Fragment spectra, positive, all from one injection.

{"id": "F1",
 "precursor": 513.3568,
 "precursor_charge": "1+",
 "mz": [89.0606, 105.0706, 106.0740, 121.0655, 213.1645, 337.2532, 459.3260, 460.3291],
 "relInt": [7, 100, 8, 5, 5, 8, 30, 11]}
Ion C32H49O5+, likely [M+H]+ of C32H48O5; structure open. Estimated probability 0.98. Eluted at 15.7 min.
Structure candidates for C32H48O5 [M+H]+, most likely first: CC(CCC(=O)OCCc1ccccc1)C1CCC2C3C(O)CC4CC(O)CCC4(C)C3CC(O)C12C (in silico), p=7%; Cc1ccc(COC(=O)CCC(C)C2CCC3C4C(O)CC5CC(O)CCC5(C)C4CC(O)C23C)cc1, p=4%; other, p=89%
Fragment ions: 459.3260 C32H43O2+; 337.2532 C24H33O+; 213.1645 C16H21+; 121.0655 C8H9O+; 105.0706 C8H9+

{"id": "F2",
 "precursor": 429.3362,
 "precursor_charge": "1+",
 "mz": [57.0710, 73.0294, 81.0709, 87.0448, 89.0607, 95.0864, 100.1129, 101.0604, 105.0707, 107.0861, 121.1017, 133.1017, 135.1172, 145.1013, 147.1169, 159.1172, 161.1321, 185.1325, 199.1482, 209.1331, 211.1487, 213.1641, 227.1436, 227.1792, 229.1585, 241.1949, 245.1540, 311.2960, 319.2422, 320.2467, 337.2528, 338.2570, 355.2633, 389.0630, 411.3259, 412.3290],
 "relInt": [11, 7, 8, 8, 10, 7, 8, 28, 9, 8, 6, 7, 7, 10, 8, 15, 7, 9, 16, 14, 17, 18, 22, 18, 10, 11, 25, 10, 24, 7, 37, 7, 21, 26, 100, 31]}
Ion formula C28H45O3+; adduct and structure open. Class: Steroids and steroid derivatives. Estimated probability 0.99. Eluted at 15.7 min.
Fragment ions: 411.3259 C28H43O2+; 355.2633 C24H35O2+; 311.2960 C20H39O2+; 245.1540 C16H21O2+; 241.1949 C18H25+; 229.1585 C16H21O+; 227.1792 C17H23+; 227.1436 C16H19O+; 213.1641 C16H21+; 211.1487 C16H19+; 209.1331 C16H17+; 199.1482 C15H19+; 185.1325 C14H17+; 161.1321 C12H17+; 159.1172 C12H15+; 147.1169 C11H15+; 145.1013 C11H13+; 135.1172 C10H15+; 133.1017 C10H13+; 121.1017 C9H13+; 107.0861 C8H11+; 105.0707 C8H9+; 101.0604 C5H9O2+; 95.0864 C7H11+; 87.0448 C4H7O2+; 81.0709 C6H9+; 73.0294 C3H5O2+; 57.0710 C4H9+

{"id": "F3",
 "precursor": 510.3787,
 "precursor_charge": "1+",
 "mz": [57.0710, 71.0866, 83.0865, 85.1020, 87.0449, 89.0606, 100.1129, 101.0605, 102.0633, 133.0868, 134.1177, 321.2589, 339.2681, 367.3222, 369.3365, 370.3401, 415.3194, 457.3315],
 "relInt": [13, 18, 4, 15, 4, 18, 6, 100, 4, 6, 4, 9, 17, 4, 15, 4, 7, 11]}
Ion C29H52NO6+, likely [M+NH4]+ of C29H48O6; structure open. Class: Steroids and steroid derivatives. Estimated probability 0.96. Eluted at 15.8 min.
Fragment ions: 457.3315 C29H45O4+; 369.3365 C23H45O3+; 367.3222 C23H43O3+; 101.0605 C5H9O2+; 87.0449 C4H7O2+; 85.1020 C6H13+; 83.0865 C6H11+; 71.0866 C5H11+; 57.0710 C4H9+

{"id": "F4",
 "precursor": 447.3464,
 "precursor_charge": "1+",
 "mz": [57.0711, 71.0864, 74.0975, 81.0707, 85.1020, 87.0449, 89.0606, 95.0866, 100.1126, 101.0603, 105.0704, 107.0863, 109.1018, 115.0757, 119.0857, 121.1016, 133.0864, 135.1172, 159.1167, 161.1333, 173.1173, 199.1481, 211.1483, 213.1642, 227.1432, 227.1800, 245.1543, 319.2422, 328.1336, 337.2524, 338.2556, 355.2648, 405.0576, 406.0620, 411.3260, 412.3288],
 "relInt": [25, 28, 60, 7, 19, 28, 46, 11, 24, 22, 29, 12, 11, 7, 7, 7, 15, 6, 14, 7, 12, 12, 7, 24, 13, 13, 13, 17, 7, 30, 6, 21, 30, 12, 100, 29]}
Ion formula C28H47O4+; adduct and structure open. Class: Steroids and steroid derivatives. Estimated probability 0.96. Eluted at 15.8 min.
Fragment ions: 411.3260 C28H43O2+; 245.1543 C16H21O2+; 227.1800 C17H23+; 227.1432 C16H19O+; 213.1642 C16H21+; 211.1483 C16H19+; 199.1481 C15H19+; 173.1173 C9H17O3+; 161.1333 C12H17+; 159.1167 C12H15+; 135.1172 C10H15+; 121.1016 C9H13+; 119.0857 C9H11+; 115.0757 C6H11O2+; 109.1018 C8H13+; 107.0863 C8H11+; 105.0704 C8H9+; 101.0603 C5H9O2+; 95.0866 C7H11+; 87.0449 C4H7O2+; 85.1020 C6H13+; 81.0707 C6H9+; 71.0864 C5H11+

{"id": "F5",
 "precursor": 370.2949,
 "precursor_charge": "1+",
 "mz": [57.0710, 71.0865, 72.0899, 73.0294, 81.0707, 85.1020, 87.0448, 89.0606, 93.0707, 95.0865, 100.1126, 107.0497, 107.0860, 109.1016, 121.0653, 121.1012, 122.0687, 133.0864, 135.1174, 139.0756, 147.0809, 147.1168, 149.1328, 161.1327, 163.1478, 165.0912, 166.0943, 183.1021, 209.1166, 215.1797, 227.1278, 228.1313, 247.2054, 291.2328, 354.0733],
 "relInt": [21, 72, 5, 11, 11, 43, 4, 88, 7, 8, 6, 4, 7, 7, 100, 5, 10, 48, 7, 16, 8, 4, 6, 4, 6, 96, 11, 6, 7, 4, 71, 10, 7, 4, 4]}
Ion formula C21H40NO4+; adduct and structure open. Estimated probability 1.00. Eluted at 15.8 min.
Fragment ions: 291.2328 C19H31O2+; 227.1278 C12H19O4+; 183.1021 C10H15O3+; 165.0912 C10H13O2+; 163.1478 C12H19+; 161.1327 C12H17+; 149.1328 C11H17+; 147.1168 C11H15+; 147.0809 C10H11O+; 139.0756 C8H11O2+; 135.1174 C10H15+; 121.1012 C9H13+; 121.0653 C8H9O+; 109.1016 C8H13+; 107.0860 C8H11+; 107.0497 C7H7O+; 95.0865 C7H11+; 93.0707 C7H9+; 87.0448 C4H7O2+; 85.1020 C6H13+; 81.0707 C6H9+; 73.0294 C3H5O2+; 71.0865 C5H11+; 57.0710 C4H9+

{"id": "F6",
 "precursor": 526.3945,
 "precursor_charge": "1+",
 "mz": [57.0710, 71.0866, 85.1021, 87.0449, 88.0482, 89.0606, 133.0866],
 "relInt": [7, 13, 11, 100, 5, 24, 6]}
Ion C26H56NO9+, likely [M+NH4]+ of C26H52O9; structure open. Estimated probability 0.94. Eluted at 15.8 min.
Structure candidates for C26H52O9 [M+NH4]+, most likely first: CCCCCCCCCCOCCOCCOCCOCCOCCOCCOCCOC(C)=O, p=50%; other, p=50%
Fragment ions: 133.0866 C6H13O3+; 89.0606 C4H9O2+; 87.0449 C4H7O2+; 85.1021 C6H13+; 71.0866 C5H11+; 57.0710 C4H9+

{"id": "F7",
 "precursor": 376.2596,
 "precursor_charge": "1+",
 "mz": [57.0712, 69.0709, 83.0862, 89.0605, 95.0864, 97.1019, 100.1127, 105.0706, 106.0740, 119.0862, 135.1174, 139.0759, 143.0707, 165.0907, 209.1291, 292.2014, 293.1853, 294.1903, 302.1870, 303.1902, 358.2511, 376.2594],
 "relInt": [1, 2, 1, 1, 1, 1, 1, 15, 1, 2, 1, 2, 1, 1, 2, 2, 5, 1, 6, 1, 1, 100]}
Ion formula probably C21H34N3O3+. Estimated probability 0.82. Eluted at 15.8 min.
Fragment ions: 376.2594 precursor; 358.2511 C21H32N3O2+; 302.1870 C17H24N3O2+; 293.1853 C16H25N2O3+; 292.2014 C16H26N3O2+; 209.1291 C11H17N2O2+; 165.0907 C10H13O2+; 143.0707 C7H11O3+; 139.0759 C8H11O2+; 135.1174 C10H15+; 119.0862 C9H11+; 105.0706 C8H9+; 100.1127 C6H14N+; 97.1019 C7H13+; 95.0864 C7H11+; 83.0862 C6H11+; 69.0709 C5H9+

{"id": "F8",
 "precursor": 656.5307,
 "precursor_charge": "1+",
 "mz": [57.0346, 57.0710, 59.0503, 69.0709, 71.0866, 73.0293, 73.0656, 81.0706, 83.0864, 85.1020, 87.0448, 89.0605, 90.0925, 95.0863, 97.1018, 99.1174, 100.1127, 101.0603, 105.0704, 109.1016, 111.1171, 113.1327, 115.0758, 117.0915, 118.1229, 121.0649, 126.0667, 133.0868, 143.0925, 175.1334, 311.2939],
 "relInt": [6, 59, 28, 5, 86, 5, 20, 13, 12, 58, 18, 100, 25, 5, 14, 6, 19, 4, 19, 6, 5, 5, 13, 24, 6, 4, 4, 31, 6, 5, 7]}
Ion formula C34H74NO10+; adduct and structure open. Class: Organooxygen compounds. Estimated probability 1.00. Eluted at 15.8 min.
Fragment ions: 311.2939 C20H39O2+; 175.1334 C9H19O3+; 121.0649 C8H9O+; 117.0915 C6H13O2+; 115.0758 C6H11O2+; 113.1327 C8H17+; 111.1171 C8H15+; 109.1016 C8H13+; 105.0704 C8H9+; 101.0603 C5H9O2+; 99.1174 C7H15+; 97.1018 C7H13+; 95.0863 C7H11+; 87.0448 C4H7O2+; 85.1020 C6H13+; 83.0864 C6H11+; 81.0706 C6H9+; 73.0656 C4H9O+; 73.0293 C3H5O2+; 71.0866 C5H11+; 69.0709 C5H9+; 59.0503 C3H7O+; 57.0710 C4H9+; 57.0346 C3H5O+

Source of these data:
Organism or sample type: Fusarium fujikuroi
Acquired on: Q Exactive
Study design: Fusarium fujikuroi was grown in high- or low-nitrogen ICI medium, with or without conditioned medium from Ralstonia solanacearum GMI1000 or its ralsolamycin-deficient ΔrmyA mutant. The study asks how the bacterial lipopeptide ralsolamycin changes fungal secondary metabolite production.
Medium: low-nitrogen ICI medium (6 mM NH4NO3)
Material: culture extract
Treatment: unconditioned medium control
Study: Fusarium
Keywords: Co-Culture 10% ICI 100% ICI
